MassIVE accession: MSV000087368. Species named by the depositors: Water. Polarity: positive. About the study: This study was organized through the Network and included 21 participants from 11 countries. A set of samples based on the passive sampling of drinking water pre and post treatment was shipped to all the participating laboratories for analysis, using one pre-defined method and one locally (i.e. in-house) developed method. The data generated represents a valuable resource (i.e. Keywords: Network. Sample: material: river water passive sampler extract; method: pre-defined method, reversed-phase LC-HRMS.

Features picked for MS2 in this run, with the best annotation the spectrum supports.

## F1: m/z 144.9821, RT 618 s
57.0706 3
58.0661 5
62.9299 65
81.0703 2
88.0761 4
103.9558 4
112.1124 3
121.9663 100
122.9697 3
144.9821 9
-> No confident match or formula.

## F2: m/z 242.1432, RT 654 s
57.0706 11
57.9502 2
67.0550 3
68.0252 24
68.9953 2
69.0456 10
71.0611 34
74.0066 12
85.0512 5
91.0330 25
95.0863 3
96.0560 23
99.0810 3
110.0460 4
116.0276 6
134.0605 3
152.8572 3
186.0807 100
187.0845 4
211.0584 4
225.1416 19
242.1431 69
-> Best structure, with high confidence: Terbutryn, CCNc1nc(NC(C)(C)C)nc(SC)n1 (C10H19N5S, [M+H]+). Likely class: Triazines. Confidence 1.00.
Possible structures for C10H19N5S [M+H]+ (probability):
- Terbutryn, CCNc1nc(NC(C)(C)C)nc(SC)n1, p=100%
- other, p=0%
Peak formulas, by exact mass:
- 242.1431 C10H20N5S+ (precursor)
- 186.0807 C6H12N5S+ loss of C4H8
- 116.0276 C3H6N3S+ loss of C7H14N2
- 96.0560 C4H6N3+ loss of C6H14N2S
- 91.0330 C2H7N2S+ loss of C8H13N3
- 74.0066 C2H4NS+ loss of C8H16N4
- 71.0611 C3H7N2+ loss of C7H13N3S
- 69.0456 C3H5N2+ loss of C7H15N3S
- 57.0706 C4H9+ loss of C6H11N5S

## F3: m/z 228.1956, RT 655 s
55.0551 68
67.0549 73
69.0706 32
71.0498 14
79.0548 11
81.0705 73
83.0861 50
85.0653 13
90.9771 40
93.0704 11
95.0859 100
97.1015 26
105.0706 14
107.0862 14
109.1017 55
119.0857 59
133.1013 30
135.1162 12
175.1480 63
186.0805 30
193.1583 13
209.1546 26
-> Composition C13H26NO2+; not identified further. Confidence 0.98.
Peak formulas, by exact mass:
- 193.1583 C13H21O+ loss of H2O + NH3
- 175.1480 C13H19+ loss of 2 H2O + NH3
- 135.1162 C10H15+ loss of C3H11NO2
- 133.1013 C10H13+ loss of C3H13NO2
- 119.0857 C9H11+ loss of C4H15NO2
- 109.1017 C8H13+ loss of C5H13NO2
- 107.0862 C8H11+ loss of C5H15NO2
- 105.0706 C8H9+ loss of C5H17NO2
- 97.1015 C7H13+ loss of C6H13NO2
- 95.0859 C7H11+ loss of C6H15NO2
- 93.0704 C7H9+ loss of C6H17NO2
- 85.0653 C5H9O+ loss of C8H17NO
- 83.0861 C6H11+ loss of C7H15NO2
- 81.0705 C6H9+ loss of C7H17NO2
- 79.0548 C6H7+ loss of C7H19NO2
- 71.0498 C4H7O+ loss of C9H19NO
- 69.0706 C5H9+ loss of C8H17NO2
- 67.0549 C5H7+ loss of C8H19NO2
- 55.0551 C4H7+ loss of C9H19NO2

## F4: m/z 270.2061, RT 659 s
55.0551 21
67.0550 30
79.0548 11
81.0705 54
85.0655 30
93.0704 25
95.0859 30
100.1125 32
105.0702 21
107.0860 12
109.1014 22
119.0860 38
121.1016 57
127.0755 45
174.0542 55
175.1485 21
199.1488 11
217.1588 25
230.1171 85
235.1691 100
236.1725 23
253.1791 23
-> Composition C15H28NO3+; not identified further. Confidence 1.00.
Peak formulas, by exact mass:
- 235.1691 C15H23O2+ loss of H2O + NH3
- 217.1588 C15H21O+ loss of 2 H2O + NH3
- 199.1488 C15H19+ loss of H9NO3
- 175.1485 C13H19+ loss of C2H9NO3
- 127.0755 C7H11O2+ loss of C8H17NO
- 121.1016 C9H13+ loss of C6H15NO3
- 119.0860 C9H11+ loss of C6H17NO3
- 109.1014 C8H13+ loss of C7H15NO3
- 107.0860 C8H11+ loss of C7H17NO3
- 105.0702 C8H9+ loss of C7H19NO3
- 95.0859 C7H11+ loss of C8H17NO3
- 93.0704 C7H9+ loss of C8H19NO3
- 85.0655 C5H9O+ loss of C10H19NO2
- 81.0705 C6H9+ loss of C9H19NO3
- 79.0548 C6H7+ loss of C9H21NO3
- 67.0550 C5H7+
- 55.0551 C4H7+

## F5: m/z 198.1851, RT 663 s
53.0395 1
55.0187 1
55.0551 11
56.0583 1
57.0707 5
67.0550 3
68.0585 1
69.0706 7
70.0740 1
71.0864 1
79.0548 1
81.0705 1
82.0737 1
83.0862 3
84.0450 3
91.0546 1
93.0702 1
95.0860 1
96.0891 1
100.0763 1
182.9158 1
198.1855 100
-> C12H24NO+; most likely C12H23NO as [M+H]+. No structure assigned. Confidence 0.97.
Peak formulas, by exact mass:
- 198.1855 C12H24NO+ (precursor)
- 100.0763 C5H10NO+ loss of C7H14
- 95.0860 C7H11+ loss of C5H13NO
- 93.0702 C7H9+ loss of C5H15NO
- 91.0546 C7H7+ loss of C5H17NO
- 84.0450 C4H6NO+ loss of C8H18
- 83.0862 C6H11+ loss of C6H13NO
- 81.0705 C6H9+ loss of C6H15NO
- 79.0548 C6H7+ loss of C6H17NO
- 71.0864 C5H11+ loss of C7H13NO
- 69.0706 C5H9+ loss of C7H15NO
- 67.0550 C5H7+ loss of C7H17NO
- 57.0707 C4H9+ loss of C8H15NO
- 55.0551 C4H7+ loss of C8H17NO
- 55.0187 C3H3O+ loss of C9H21N
- 53.0395 C4H5+ loss of C8H19NO

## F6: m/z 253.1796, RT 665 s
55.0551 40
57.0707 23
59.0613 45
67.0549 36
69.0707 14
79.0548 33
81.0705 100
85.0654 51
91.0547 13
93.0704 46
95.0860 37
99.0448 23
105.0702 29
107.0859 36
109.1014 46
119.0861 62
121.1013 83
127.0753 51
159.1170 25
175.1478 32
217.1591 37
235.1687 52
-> C15H25O3+; most likely C15H24O3 as [M+H]+. No structure assigned. Confidence 0.92.
Possible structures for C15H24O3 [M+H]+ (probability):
- tricinonoic acid, C=C(C=CC(CCC(C)=O)C(C)C)CCC(=O)O, p=15%
- 7-methylidene-10-oxo-4-propan-2-ylundec-5-enoic acid, C=C(C=CC(CCC(=O)O)C(C)C)CCC(C)=O, p=8%
- other, p=77%
Peak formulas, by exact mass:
- 217.1591 C15H21O+ loss of 2 H2O
- 175.1478 C13H19+ loss of C2H6O3
- 159.1170 C12H15+ loss of C3H10O3
- 127.0753 C7H11O2+ loss of C8H14O
- 121.1013 C9H13+ loss of C6H12O3
- 119.0861 C9H11+ loss of C6H14O3
- 109.1014 C8H13+ loss of C7H12O3
- 107.0859 C8H11+ loss of C7H14O3
- 105.0702 C8H9+ loss of C7H16O3
- 99.0448 C5H7O2+ loss of C10H18O
- 95.0860 C7H11+ loss of C8H14O3
- 93.0704 C7H9+ loss of C8H16O3
- 91.0547 C7H7+ loss of C8H18O3
- 85.0654 C5H9O+ loss of C10H16O2
- 81.0705 C6H9+ loss of C9H16O3
- 79.0548 C6H7+ loss of C9H18O3
- 69.0707 C5H9+ loss of C10H16O3
- 67.0549 C5H7+ loss of C10H18O3
- 57.0707 C4H9+ loss of C11H16O3
- 55.0551 C4H7+ loss of C11H18O3

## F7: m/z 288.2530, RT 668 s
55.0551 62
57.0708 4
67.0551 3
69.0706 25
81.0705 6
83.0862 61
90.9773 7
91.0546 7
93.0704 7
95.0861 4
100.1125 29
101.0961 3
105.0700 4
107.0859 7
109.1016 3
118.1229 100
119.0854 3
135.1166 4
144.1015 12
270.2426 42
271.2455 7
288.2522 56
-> C16H34NO3+; most likely C16H33NO3 as [M+H]+. No structure assigned. Confidence 0.96.
Peak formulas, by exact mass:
- 288.2522 C16H34NO3+ (precursor)
- 270.2426 C16H32NO2+ loss of H2O
- 144.1015 C7H14NO2+ loss of C9H20O
- 118.1229 C6H16NO+ loss of C10H18O2
- 107.0859 C8H11+ loss of C8H23NO3
- 100.1125 C6H14N+ loss of C10H20O3
- 93.0704 C7H9+ loss of C9H25NO3
- 91.0546 C7H7+ loss of C9H27NO3
- 83.0862 C6H11+
- 81.0705 C6H9+
- 69.0706 C5H9+
- 55.0551 C4H7+

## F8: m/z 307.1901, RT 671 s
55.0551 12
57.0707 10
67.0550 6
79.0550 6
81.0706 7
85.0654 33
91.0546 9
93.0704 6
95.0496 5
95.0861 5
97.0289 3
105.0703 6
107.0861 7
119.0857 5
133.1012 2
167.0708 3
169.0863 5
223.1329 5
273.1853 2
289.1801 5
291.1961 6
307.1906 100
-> Composition C18H27O4+; not identified further. Confidence 0.98.
Peak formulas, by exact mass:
- 307.1906 C18H27O4+ (precursor)
- 289.1801 C18H25O3+ loss of H2O
- 223.1329 C13H19O3+ loss of C5H8O
- 169.0863 C9H13O3+ loss of C9H14O
- 167.0708 C9H11O3+ loss of C9H16O
- 133.1012 C10H13+ loss of C8H14O4
- 119.0857 C9H11+ loss of C9H16O4
- 107.0861 C8H11+
- 105.0703 C8H9+
- 97.0289 C5H5O2+
- 95.0861 C7H11+
- 95.0496 C6H7O+
- 93.0704 C7H9+
- 91.0546 C7H7+
- 85.0654 C5H9O+
- 81.0706 C6H9+
- 79.0550 C6H7+
- 67.0550 C5H7+
- 57.0707 C4H9+
- 55.0551 C4H7+

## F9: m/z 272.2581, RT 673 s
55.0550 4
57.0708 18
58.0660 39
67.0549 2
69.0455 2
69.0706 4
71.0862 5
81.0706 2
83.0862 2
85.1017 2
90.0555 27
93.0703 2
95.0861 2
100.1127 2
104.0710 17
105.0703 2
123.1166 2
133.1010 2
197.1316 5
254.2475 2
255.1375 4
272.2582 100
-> Composition C16H34NO2+; not identified further. Confidence 1.00.
Peak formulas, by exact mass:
- 272.2582 C16H34NO2+ (precursor)
- 254.2475 C16H32NO+ loss of H2O
- 133.1010 C10H13+ loss of C6H21NO2
- 123.1166 C9H15+ loss of C7H19NO2
- 105.0703 C8H9+ loss of C8H25NO2
- 104.0710 C4H10NO2+ loss of C12H24
- 100.1127 C6H14N+ loss of C10H20O2
- 95.0861 C7H11+ loss of C9H23NO2
- 93.0703 C7H9+ loss of C9H25NO2
- 90.0555 C3H8NO2+ loss of C13H26
- 85.1017 C6H13+ loss of C10H21NO2
- 83.0862 C6H11+ loss of C10H23NO2
- 81.0706 C6H9+ loss of C10H25NO2
- 71.0862 C5H11+
- 69.0706 C5H9+
- 67.0549 C5H7+
- 58.0660 C3H8N+
- 57.0708 C4H9+
- 55.0550 C4H7+

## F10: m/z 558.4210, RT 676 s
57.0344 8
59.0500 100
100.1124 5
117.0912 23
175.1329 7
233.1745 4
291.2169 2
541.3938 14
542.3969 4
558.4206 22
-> Best structure, with high confidence: PPG (9), CC(O)COC(C)COC(C)COC(C)COC(C)COC(C)COC(C)COC(C)COC(C)CO (C27H56O10, [M+NH4]+). Likely class: Organooxygen compounds. Confidence 0.96.
Possible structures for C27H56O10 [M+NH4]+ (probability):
- PPG (9), CC(O)COC(C)COC(C)COC(C)COC(C)COC(C)COC(C)COC(C)COC(C)CO, p=96%
- other, p=4%
Peak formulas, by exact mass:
- 558.4206 C27H60NO10+ (precursor)
- 175.1329 C9H19O3+
- 117.0912 C6H13O2+
- 59.0500 C3H7O+
- 57.0344 C3H5O+

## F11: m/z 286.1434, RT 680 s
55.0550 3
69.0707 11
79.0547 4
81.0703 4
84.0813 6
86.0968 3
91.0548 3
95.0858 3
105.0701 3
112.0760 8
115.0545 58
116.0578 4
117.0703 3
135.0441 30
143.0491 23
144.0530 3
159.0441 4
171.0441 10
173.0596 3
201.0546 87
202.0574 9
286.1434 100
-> Level 2: Piperine | C17H19NO3 | [M+H]+ | O=C(C=CC=Cc1ccc2c(c1)OCO2)N1CCCCC1. (Alkaloids and derivatives).
Peak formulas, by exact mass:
- 286.1434 C17H20NO3+ (precursor)
- 201.0546 C12H9O3+ loss of C5H11N
- 173.0596 C11H9O2+ loss of C6H11NO
- 171.0441 C11H7O2+ loss of C6H13NO
- 159.0441 C10H7O2+ loss of C7H13NO
- 143.0491 C10H7O+ loss of C7H13NO2
- 135.0441 C8H7O2+ loss of C9H13NO
- 117.0703 C9H9+ loss of C8H11NO3
- 115.0545 C9H7+ loss of C8H13NO3
- 112.0760 C6H10NO+ loss of C11H10O2
- 86.0968 C5H12N+
- 84.0813 C5H10N+ tetrahydropyridinium (piperidine type)
- 79.0547 C6H7+
- 69.0707 C5H9+

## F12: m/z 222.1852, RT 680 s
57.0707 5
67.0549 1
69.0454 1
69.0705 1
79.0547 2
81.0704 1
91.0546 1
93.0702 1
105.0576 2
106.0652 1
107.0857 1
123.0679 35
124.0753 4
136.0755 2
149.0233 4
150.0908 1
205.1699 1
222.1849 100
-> C14H24NO+; most likely C14H23NO as [M+H]+. No structure assigned. Confidence 0.98.
Peak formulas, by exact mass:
- 222.1849 C14H24NO+ (precursor)
- 136.0755 C8H10NO+ loss of C6H14
- 124.0753 C7H10NO+ loss of C7H14
- 123.0679 C7H9NO+•
- 91.0546 C7H7+ loss of C7H17NO
- 79.0547 C6H7+ loss of C8H17NO
- 57.0707 C4H9+ loss of C10H15NO

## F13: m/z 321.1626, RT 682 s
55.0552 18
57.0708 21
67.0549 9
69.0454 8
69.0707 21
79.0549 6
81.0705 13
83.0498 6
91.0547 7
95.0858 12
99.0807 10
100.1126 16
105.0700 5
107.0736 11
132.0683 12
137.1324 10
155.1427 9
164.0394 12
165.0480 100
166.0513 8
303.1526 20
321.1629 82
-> C17H25N2O2S+; most likely C17H24N2O2S as [M+H]+. No structure assigned. Likely class: Benzimidazoles. Confidence 0.91.
Peak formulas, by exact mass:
- 321.1629 C17H25N2O2S+ (precursor)
- 303.1526 C17H23N2OS+ loss of H2O
- 165.0480 C8H9N2S+ loss of C9H16O2
- 155.1427 C10H19O+ loss of C7H6N2OS
- 137.1324 C10H17+ loss of C7H8N2O2S
- 132.0683 C8H8N2+•
- 107.0736 C7H9N+•
- 105.0700 C8H9+
- 100.1126 C6H14N+
- 99.0807 C6H11O+
- 95.0858 C7H11+
- 91.0547 C7H7+
- 83.0498 C5H7O+
- 81.0705 C6H9+
- 79.0549 C6H7+
- 69.0707 C5H9+
- 69.0454 C3H5N2+
- 67.0549 C5H7+
- 57.0708 C4H9+
- 55.0552 C4H7+

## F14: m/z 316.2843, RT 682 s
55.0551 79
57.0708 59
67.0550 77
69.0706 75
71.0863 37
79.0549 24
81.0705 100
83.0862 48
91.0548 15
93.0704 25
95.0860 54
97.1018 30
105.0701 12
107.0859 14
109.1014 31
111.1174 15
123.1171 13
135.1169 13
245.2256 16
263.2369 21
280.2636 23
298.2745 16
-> Composition C18H38NO3+; not identified further. Confidence 1.00.
Peak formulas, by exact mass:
- 298.2745 C18H36NO2+ loss of H2O
- 280.2636 C18H34NO+ loss of 2 H2O
- 263.2369 C18H31O+ loss of 2 H2O + NH3
- 135.1169 C10H15+ loss of C8H23NO3
- 123.1171 C9H15+ loss of C9H23NO3
- 111.1174 C8H15+
- 109.1014 C8H13+
- 107.0859 C8H11+
- 105.0701 C8H9+
- 97.1018 C7H13+
- 95.0860 C7H11+
- 93.0704 C7H9+
- 91.0548 C7H7+
- 83.0862 C6H11+
- 81.0705 C6H9+
- 79.0549 C6H7+
- 71.0863 C5H11+
- 69.0706 C5H9+
- 67.0550 C5H7+
- 57.0708 C4H9+
- 55.0551 C4H7+

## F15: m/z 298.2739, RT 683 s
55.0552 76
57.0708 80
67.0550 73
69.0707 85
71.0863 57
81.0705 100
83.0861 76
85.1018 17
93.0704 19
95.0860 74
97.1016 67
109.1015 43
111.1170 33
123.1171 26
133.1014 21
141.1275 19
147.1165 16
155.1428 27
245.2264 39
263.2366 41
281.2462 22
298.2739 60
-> Composition C18H36NO2+; not identified further. Confidence 1.00.
Peak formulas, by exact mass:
- 298.2739 C18H36NO2+ (precursor)
- 263.2366 C18H31O+ loss of H2O + NH3
- 245.2264 C18H29+ loss of 2 H2O + NH3
- 155.1428 C10H19O+ loss of C8H17NO
- 147.1165 C11H15+ loss of C7H21NO2
- 141.1275 C9H17O+ loss of C9H19NO
- 133.1014 C10H13+ loss of C8H23NO2
- 123.1171 C9H15+ loss of C9H21NO2
- 111.1170 C8H15+ loss of C10H21NO2
- 109.1015 C8H13+ loss of C10H23NO2
- 97.1016 C7H13+
- 95.0860 C7H11+
- 93.0704 C7H9+
- 85.1018 C6H13+
- 83.0861 C6H11+
- 81.0705 C6H9+
- 71.0863 C5H11+
- 69.0707 C5H9+
- 67.0550 C5H7+
- 57.0708 C4H9+
- 55.0552 C4H7+

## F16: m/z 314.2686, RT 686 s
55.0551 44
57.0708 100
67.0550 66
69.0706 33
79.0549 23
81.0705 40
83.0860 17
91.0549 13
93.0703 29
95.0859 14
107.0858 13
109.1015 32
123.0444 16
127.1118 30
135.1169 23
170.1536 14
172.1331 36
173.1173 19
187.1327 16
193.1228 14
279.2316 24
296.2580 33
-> Composition C18H36NO3+; not identified further. Confidence 1.00.
Peak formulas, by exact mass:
- 279.2316 C18H31O2+ loss of H2O + NH3
- 187.1327 C10H19O3+ loss of C8H17N
- 173.1173 C9H17O3+ loss of C9H19N
- 172.1331 C9H18NO2+ loss of C9H18O
- 170.1536 C10H20NO+ loss of C8H16O2
- 135.1169 C10H15+ loss of C8H21NO3
- 127.1118 C8H15O+ loss of C10H21NO2
- 123.0444 C7H7O2+ loss of C11H29NO
- 109.1015 C8H13+
- 107.0858 C8H11+
- 95.0859 C7H11+
- 93.0703 C7H9+
- 91.0549 C7H7+
- 83.0860 C6H11+
- 81.0705 C6H9+
- 79.0549 C6H7+
- 69.0706 C5H9+
- 67.0550 C5H7+
- 57.0708 C4H9+
- 55.0551 C4H7+

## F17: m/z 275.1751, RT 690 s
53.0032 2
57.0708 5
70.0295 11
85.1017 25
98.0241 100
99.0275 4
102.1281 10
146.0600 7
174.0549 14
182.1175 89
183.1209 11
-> C16H23N2O2+; most likely C16H22N2O2 as [M+H]+. No structure assigned. Likely class: Benzene and substituted derivatives. Confidence 0.95.
Peak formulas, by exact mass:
- 182.1175 C10H16NO2+ loss of C6H7N
- 174.0549 C10H8NO2+ loss of C6H15N
- 146.0600 C9H8NO+ loss of C7H15NO
- 102.1281 C6H16N+ loss of C10H7NO2
- 98.0241 C4H4NO2+ loss of C12H19N
- 85.1017 C6H13+ loss of C10H10N2O2
- 70.0295 C3H4NO+
- 57.0708 C4H9+

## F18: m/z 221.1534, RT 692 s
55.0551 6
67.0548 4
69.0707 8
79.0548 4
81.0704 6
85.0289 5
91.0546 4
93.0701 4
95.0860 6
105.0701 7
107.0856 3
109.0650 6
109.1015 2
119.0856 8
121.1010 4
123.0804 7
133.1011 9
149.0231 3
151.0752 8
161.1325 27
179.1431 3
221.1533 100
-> Composition C14H21O2+; not identified further. Confidence 0.99.
Peak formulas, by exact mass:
- 221.1533 C14H21O2+ (precursor)
- 179.1431 C12H19O+ loss of C2H2O
- 161.1325 C12H17+ loss of C2H4O2
- 151.0752 C9H11O2+ loss of C5H10
- 133.1011 C10H13+ loss of C4H8O2
- 123.0804 C8H11O+ loss of C6H10O
- 121.1010 C9H13+ loss of C5H8O2
- 119.0856 C9H11+ loss of C5H10O2
- 109.1015 C8H13+ loss of C6H8O2
- 109.0650 C7H9O+ loss of C7H12O
- 107.0856 C8H11+ loss of C6H10O2
- 105.0701 C8H9+ loss of C6H12O2
- 95.0860 C7H11+ loss of C7H10O2
- 93.0701 C7H9+ loss of C7H12O2
- 91.0546 C7H7+ loss of C7H14O2
- 85.0289 C4H5O2+ loss of C10H16
- 81.0704 C6H9+ loss of C8H12O2
- 79.0548 C6H7+ loss of C8H14O2
- 69.0707 C5H9+ loss of C9H12O2
- 67.0548 C5H7+ loss of C9H14O2
- 55.0551 C4H7+ loss of C10H14O2

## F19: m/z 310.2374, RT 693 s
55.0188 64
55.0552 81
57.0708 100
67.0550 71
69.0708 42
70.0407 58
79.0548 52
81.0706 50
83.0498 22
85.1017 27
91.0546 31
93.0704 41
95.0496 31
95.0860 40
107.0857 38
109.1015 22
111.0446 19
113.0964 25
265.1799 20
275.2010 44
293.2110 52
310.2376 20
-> Composition C18H32NO3+; not identified further. Confidence 1.00.
Peak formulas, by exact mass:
- 310.2376 C18H32NO3+ (precursor)
- 293.2110 C18H29O3+ loss of NH3
- 275.2010 C18H27O2+ loss of H2O + NH3
- 265.1799 C16H25O3+ loss of C2H7N
- 113.0964 C7H13O+ loss of C11H19NO2
- 111.0446 C6H7O2+ loss of C12H25NO
- 109.1015 C8H13+
- 107.0857 C8H11+
- 95.0860 C7H11+
- 95.0496 C6H7O+
- 93.0704 C7H9+
- 91.0546 C7H7+
- 85.1017 C6H13+
- 83.0498 C5H7O+
- 81.0706 C6H9+
- 79.0548 C6H7+
- 69.0708 C5H9+
- 67.0550 C5H7+
- 57.0708 C4H9+
- 55.0552 C4H7+
- 55.0188 C3H3O+

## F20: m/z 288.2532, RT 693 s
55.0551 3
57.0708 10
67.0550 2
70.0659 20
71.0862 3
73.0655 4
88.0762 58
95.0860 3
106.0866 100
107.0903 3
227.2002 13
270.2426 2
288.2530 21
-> [M+H]+ of Lauryl diethanolamide (C16H33NO3); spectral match. CCCCCCCCCCCC(=O)N(CCO)CCO The spectrum does not place double bonds or branches. Compound class: Lipids and lipid-like molecules > Fatty Acyls.
Peak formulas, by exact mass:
- 288.2530 C16H34NO3+ (precursor)
- 270.2426 C16H32NO2+ loss of H2O
- 227.2002 C14H27O2+ loss of C2H7NO
- 106.0866 C4H12NO2+ loss of C12H22O
- 95.0860 C7H11+ loss of C9H23NO3
- 88.0762 C4H10NO+
- 71.0862 C5H11+
- 70.0659 C4H8N+
- 67.0550 C5H7+
- 57.0708 C4H9+

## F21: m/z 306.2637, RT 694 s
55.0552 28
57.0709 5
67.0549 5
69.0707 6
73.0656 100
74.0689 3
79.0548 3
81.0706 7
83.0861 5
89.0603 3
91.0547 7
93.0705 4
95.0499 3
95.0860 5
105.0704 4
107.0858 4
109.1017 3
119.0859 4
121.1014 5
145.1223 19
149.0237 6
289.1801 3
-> Composition C16H36NO4+; not identified further. Confidence 0.94.
Possible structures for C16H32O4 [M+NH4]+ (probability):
- 1,6,11,16-tetraoxacycloicosane, C1CCOCCCCOCCCCOCCCCOC1, p=34%
- other, p=66%
Peak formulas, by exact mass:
- 145.1223 C8H17O2+ loss of C8H19NO2
- 121.1014 C9H13+ loss of C7H23NO4
- 119.0859 C9H11+ loss of C7H25NO4
- 107.0858 C8H11+ loss of C8H25NO4
- 105.0704 C8H9+
- 95.0860 C7H11+
- 93.0705 C7H9+
- 91.0547 C7H7+
- 83.0861 C6H11+
- 81.0706 C6H9+
- 73.0656 C4H9O+
- 69.0707 C5H9+
- 67.0549 C5H7+
- 57.0709 C4H9+
- 55.0552 C4H7+

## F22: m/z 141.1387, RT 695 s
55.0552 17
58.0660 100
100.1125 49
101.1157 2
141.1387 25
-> Composition C8H17N2+; not identified further. Confidence 0.98.
Peak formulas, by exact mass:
- 141.1387 C8H17N2+ (precursor)
- 100.1125 C6H14N+ loss of C2H3N
- 58.0660 C3H8N+ loss of C5H9N
- 55.0552 C4H7+ loss of C4H10N2

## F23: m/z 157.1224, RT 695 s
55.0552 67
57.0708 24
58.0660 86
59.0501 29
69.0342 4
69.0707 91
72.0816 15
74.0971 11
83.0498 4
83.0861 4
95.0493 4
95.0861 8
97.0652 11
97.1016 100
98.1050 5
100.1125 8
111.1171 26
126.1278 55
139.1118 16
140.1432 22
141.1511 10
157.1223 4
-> C9H17O2+; most likely C9H16O2 as [M+H]+. No structure assigned. Confidence 0.99.
Peak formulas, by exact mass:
- 157.1223 C9H17O2+ (precursor)
- 139.1118 C9H15O+ loss of H2O
- 111.1171 C8H15+ loss of CH2O2
- 97.1016 C7H13+ loss of C2H4O2
- 97.0652 C6H9O+ loss of C3H8O
- 95.0861 C7H11+ loss of C2H6O2
- 83.0861 C6H11+ loss of C3H6O2
- 83.0498 C5H7O+ loss of C4H10O
- 69.0707 C5H9+ loss of C4H8O2
- 59.0501 C3H7O+ loss of C6H10O
- 57.0708 C4H9+ loss of C5H8O2
- 55.0552 C4H7+ loss of C5H10O2

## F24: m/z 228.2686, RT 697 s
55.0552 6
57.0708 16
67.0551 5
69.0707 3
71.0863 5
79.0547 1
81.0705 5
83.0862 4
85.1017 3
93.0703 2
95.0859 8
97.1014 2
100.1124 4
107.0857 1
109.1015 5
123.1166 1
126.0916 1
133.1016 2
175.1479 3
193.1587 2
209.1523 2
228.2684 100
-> Composition C15H34N+; not identified further. Confidence 0.99.
Peak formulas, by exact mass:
- 228.2684 C15H34N+ (precursor)
- 97.1014 C7H13+ loss of C8H21N
- 85.1017 C6H13+ loss of C9H21N
- 83.0862 C6H11+ loss of C9H23N
- 71.0863 C5H11+ loss of C10H23N
- 69.0707 C5H9+ loss of C10H25N
- 57.0708 C4H9+ loss of C11H25N
- 55.0552 C4H7+ loss of C11H27N

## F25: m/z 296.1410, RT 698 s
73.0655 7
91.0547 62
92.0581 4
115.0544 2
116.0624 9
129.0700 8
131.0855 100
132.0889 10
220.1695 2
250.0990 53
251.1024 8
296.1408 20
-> Neutral formula C16H22ClNO2 ([M+H]+); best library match Pethoxamid, SMILES CCOCCN(C(=O)CCl)C(=C(C)C)c1ccccc1. (Benzenoids / Benzene and substituted derivatives).
Peak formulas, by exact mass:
- 296.1408 C16H23ClNO2+ (precursor)
- 250.0990 C14H17ClNO+ loss of C2H6O
- 220.1695 C14H22NO+ loss of C2HClO
- 131.0855 C10H11+ loss of C6H12ClNO2
- 129.0700 C10H9+ loss of C6H14ClNO2
- 115.0544 C9H7+ loss of C7H16ClNO2
- 91.0547 C7H7+
- 73.0655 C4H9O+
